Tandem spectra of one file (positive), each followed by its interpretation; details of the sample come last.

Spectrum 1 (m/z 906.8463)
95.085 12 C7H11+
97.101 5 C7H13+
109.101 10 C8H13+
111.116 5 C8H15+
121.101 4 C9H13+
123.117 4
135.117 3
137.132 3
149.133 2
239.236 2
265.253 8 C18H33O+
267.267 6 C18H35O+
283.264 2
341.302 3
577.517 10 C37H69O4+
579.533 5 C37H71O4+
605.549 100 C39H73O4+
607.565 53 C39H75O4+
633.579 16 C41H77O4+
-> Lipid: TG 54:1 (C57H108O6, [M+NH4]+). Eluted at 29.5 min.

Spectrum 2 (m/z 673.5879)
95.085 9 C7H11+
97.100 3
107.085 3
109.101 8 C8H13+
111.116 4 C8H15+
121.102 4 C9H13+
123.041 5 C5H8NaO2+
123.117 5 C9H15+
133.086 5
135.117 10 C10H15+
137.132 3
147.117 10 C11H15+
149.132 7 C11H17+
151.148 4 C11H19+
161.132 10 C12H17+
163.146 3
175.148 7 C13H19+
181.083 7
195.099 5
203.179 4 C15H23+
211.092 2
215.179 4
243.209 4
253.141 3
279.150 2
295.147 3
303.229 13 C18H32NaO2+
304.231 9
305.245 99 C18H34NaO2+
311.182 4
313.163 3
325.164 3
367.213 2
369.351 31 C27H45+
613.393 3
673.588 100 C45H78NaO2+ precursor
-> C45H78NaO2+; most likely C45H78O2 as [M+Na]+. No structure assigned. Class: Steroids and steroid derivatives. Confidence 0.93. Eluted at 29.6 min.

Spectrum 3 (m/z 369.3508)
95.085 4 C7H11+
97.101 2 C7H13+
107.085 1 C8H11+
109.101 5 C8H13+
111.117 2 C8H15+
119.085 1 C9H11+
121.101 2 C9H13+
123.117 3 C9H15+
133.101 2 C10H13+
135.117 9 C10H15+
137.132 1 C10H17+
147.117 12 C11H15+
149.132 6 C11H17+
151.148 2 C11H19+
161.132 12 C12H17+
163.148 4 C12H19+
175.148 7 C13H19+
177.164 1 C13H21+
189.164 5 C14H21+
193.195 2 C14H25+
201.163 3 C15H21+
203.179 5 C15H23+
205.195 2 C15H25+
215.179 5 C16H23+
217.195 2 C16H25+
219.211 3 C16H27+
229.195 3 C17H25+
233.226 4 C17H29+
243.210 6 C18H27+
247.242 3 C18H31+
257.226 5 C19H29+
259.242 6 C19H31+
273.257 4 C20H33+ (loss of C7H12)
287.273 4 C21H35+ (loss of C6H10)
327.078 4
369.351 100 C27H45+ precursor
-> Composition C27H45+; not identified further. Class: Steroids and steroid derivatives. Confidence 1.00. Eluted at 29.9 min.

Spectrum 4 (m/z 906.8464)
95.085 11 C7H11+
97.101 6 C7H13+
109.101 8 C8H13+
111.117 4 C8H15+
121.101 3
123.117 5 C9H15+
135.117 4
137.132 3
247.242 3
265.252 9 C18H33O+
267.268 7 C18H35O+
341.304 3
577.518 10 C37H69O4+
605.549 100 C39H73O4+
606.555 3
607.565 55 C39H75O4+
633.581 11 C41H77O4+
-> Lipid: TG 54:1 (C57H108O6, [M+NH4]+). Eluted at 29.6 min.

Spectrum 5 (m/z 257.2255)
93.070 1 C7H9+
95.085 4 C7H11+
105.070 1 C8H9+
107.085 3 C8H11+
109.101 5 C8H13+
119.085 1 C9H11+
121.101 4 C9H13+
123.117 2 C9H15+
133.101 3 C10H13+
135.117 9 C10H15+
145.101 1 C11H13+
147.117 12 C11H15+
149.132 7 C11H17+
159.117 1 C12H15+ (loss of C7H14)
161.132 14 C12H17+ (loss of C7H12)
163.148 3 C12H19+ (loss of C7H10)
173.132 2 C13H17+ (loss of C6H12)
175.148 10 C13H19+ (loss of C6H10)
187.148 3 C14H19+ (loss of C5H10)
189.163 1 C14H21+ (loss of C5H8)
201.164 6 C15H21+ (loss of C4H8)
215.179 1 C16H23+ (loss of C3H6)
229.195 1 C17H25+ (loss of C2H4)
257.226 100 C19H29+ precursor
-> Composition C19H29+; not identified further. Class: Steroids and steroid derivatives. Confidence 1.00. Eluted at 29.4 min.

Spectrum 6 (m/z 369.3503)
95.085 5 C7H11+
97.101 2 C7H13+
107.085 2 C8H11+
109.101 6 C8H13+
111.117 2 C8H15+
121.101 2 C9H13+
123.117 4 C9H15+
133.101 2 C10H13+
135.117 9 C10H15+
137.132 2 C10H17+
147.117 12 C11H15+
149.132 6 C11H17+
161.132 14 C12H17+
163.148 4 C12H19+
165.164 1 C12H21+
175.148 7 C13H19+
177.163 2 C13H21+
179.180 2 C13H23+
189.163 4 C14H21+
193.195 1 C14H25+
201.163 3 C15H21+
203.179 4 C15H23+
205.195 3 C15H25+
215.179 5 C16H23+
217.195 2 C16H25+
219.210 2 C16H27+
229.195 3 C17H25+
233.226 4 C17H29+
243.210 6 C18H27+
245.226 1 C18H29+
247.241 3 C18H31+
257.226 5 C19H29+
259.242 5 C19H31+
273.258 4 C20H33+ (loss of C7H12)
287.273 4 C21H35+ (loss of C6H10)
369.351 100 C27H45+ precursor
-> Composition C27H45+; not identified further. Class: Steroids and steroid derivatives. Confidence 1.00. Eluted at 29.6 min.

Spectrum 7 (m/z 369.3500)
95.085 4 C7H11+
97.101 2 C7H13+
107.085 1 C8H11+
109.101 5 C8H13+
111.116 2 C8H15+
121.101 3 C9H13+
123.117 3 C9H15+
133.101 2 C10H13+
135.117 10 C10H15+
137.132 2 C10H17+
147.117 12 C11H15+
149.132 6 C11H17+
151.148 2 C11H19+
161.132 14 C12H17+
163.148 4 C12H19+
175.148 7 C13H19+
177.164 2 C13H21+
179.179 1 C13H23+
189.163 5 C14H21+
193.195 2 C14H25+
201.163 2 C15H21+
203.179 4 C15H23+
205.195 2 C15H25+
215.179 5 C16H23+
217.195 2 C16H25+
219.210 2 C16H27+
229.195 3 C17H25+
233.226 3 C17H29+
243.210 6 C18H27+
245.226 2 C18H29+
247.242 2 C18H31+
257.226 5 C19H29+
259.242 5 C19H31+
273.257 3 C20H33+ (loss of C7H12)
287.273 4 C21H35+ (loss of C6H10)
369.351 100 C27H45+ precursor
-> Composition C27H45+; not identified further. Class: Steroids and steroid derivatives. Confidence 1.00. Eluted at 29.4 min.

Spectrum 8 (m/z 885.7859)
95.085 2 C7H11+
97.101 1 C7H13+
109.101 2 C8H13+
111.117 1
123.117 1 C9H15+
137.132 1
239.237 1 C16H31O+
267.268 2 C18H35O+
551.503 1 C35H67O4+
573.484 1 C35H66NaO4+
579.534 25
580.538 6
601.516 21 C37H70NaO4+
602.519 5
607.565 15
608.569 4
629.547 11 C39H74NaO4+
630.551 3
885.787 100 C55H106NaO6+ precursor
-> C55H106NaO6+; most likely C55H106O6 as [M+Na]+. No structure assigned. Class: Glycerolipids. Confidence 0.99. Eluted at 29.6 min.

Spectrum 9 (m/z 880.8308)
95.085 10 C7H11+
97.101 5 C7H13+
107.054 2
109.101 6 C8H13+
111.116 4
123.117 5 C9H15+
239.237 5 C16H31O+
250.098 2
260.148 2
267.268 9 C18H35O+
283.263 10 C18H35O2+
284.265 7
302.833 2
311.290 2
391.070 2
551.507 3
552.984 2
575.503 4
577.515 9
578.533 2
579.533 100 C37H71O4+
596.864 2
598.492 3
599.499 10
603.524 3
607.564 57 C39H75O4+
615.328 2
625.512 4
733.983 2
-> triacylglycerol; TG 52:0; C55H106O6; [M+NH4]+. Eluted at 29.6 min.

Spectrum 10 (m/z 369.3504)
95.085 4 C7H11+
97.101 2 C7H13+
109.101 6 C8H13+
111.117 2 C8H15+
121.101 3 C9H13+
123.117 3 C9H15+
133.101 2 C10H13+
135.117 9 C10H15+
137.132 2 C10H17+
147.117 11 C11H15+
149.132 6 C11H17+
151.148 2 C11H19+
161.132 12 C12H17+
163.148 3 C12H19+
175.148 6 C13H19+
177.164 1 C13H21+
189.164 5 C14H21+
193.195 1 C14H25+
201.164 2 C15H21+
203.179 4 C15H23+
205.195 2 C15H25+
215.179 5 C16H23+
217.195 2 C16H25+
219.210 3 C16H27+
229.195 3 C17H25+
233.226 4 C17H29+
243.211 6 C18H27+
245.226 2 C18H29+
247.242 2 C18H31+
257.226 5 C19H29+
259.242 5 C19H31+
261.258 1 C19H33+
273.257 3 C20H33+ (loss of C7H12)
287.273 4 C21H35+ (loss of C6H10)
327.078 2
369.351 100 C27H45+ precursor
-> Composition C27H45+; not identified further. Class: Steroids and steroid derivatives. Confidence 1.00. Eluted at 29.8 min.

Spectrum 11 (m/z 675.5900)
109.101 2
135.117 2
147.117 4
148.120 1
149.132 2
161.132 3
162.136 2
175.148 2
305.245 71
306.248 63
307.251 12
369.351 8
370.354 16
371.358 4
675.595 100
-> No confident match or formula. Eluted at 29.5 min.

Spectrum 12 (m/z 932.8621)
93.069 3
95.085 25 C7H11+
97.101 13 C7H13+
107.085 3
109.101 20 C8H13+
111.117 7 C8H15+
121.101 9 C9H13+
123.117 14 C9H15+
125.132 3
135.117 10 C10H15+
137.132 7 C10H17+
149.132 6 C11H17+
151.148 4
163.148 3
165.164 3
239.237 4 C16H31O+
247.242 6 C18H31+
263.236 10 C18H31O+
265.252 15 C18H33O+
295.299 3
339.289 3
369.336 3
547.470 3
575.502 45 C37H67O4+
577.519 6 C37H69O4+
603.534 64 C39H71O4+
604.535 3
605.549 17 C39H73O4+
607.566 3
631.565 42 C41H75O4+
633.581 100 C41H77O4+
634.585 4
635.597 61 C41H79O4+
636.602 3
659.596 44 C43H79O4+
661.611 6 C43H81O4+
-> triacylglycerol; TG 56:2; C59H110O6; [M+NH4]+. Sum composition; the individual chains are not resolved. Eluted at 29.6 min.

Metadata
Mass spectrometer: LTQ Velos ETD
Study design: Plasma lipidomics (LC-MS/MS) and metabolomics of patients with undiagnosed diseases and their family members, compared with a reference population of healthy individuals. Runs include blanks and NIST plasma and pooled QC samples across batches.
Method: LC-MS/MS lipidomics, positive mode
Run type: pooled QC
Title: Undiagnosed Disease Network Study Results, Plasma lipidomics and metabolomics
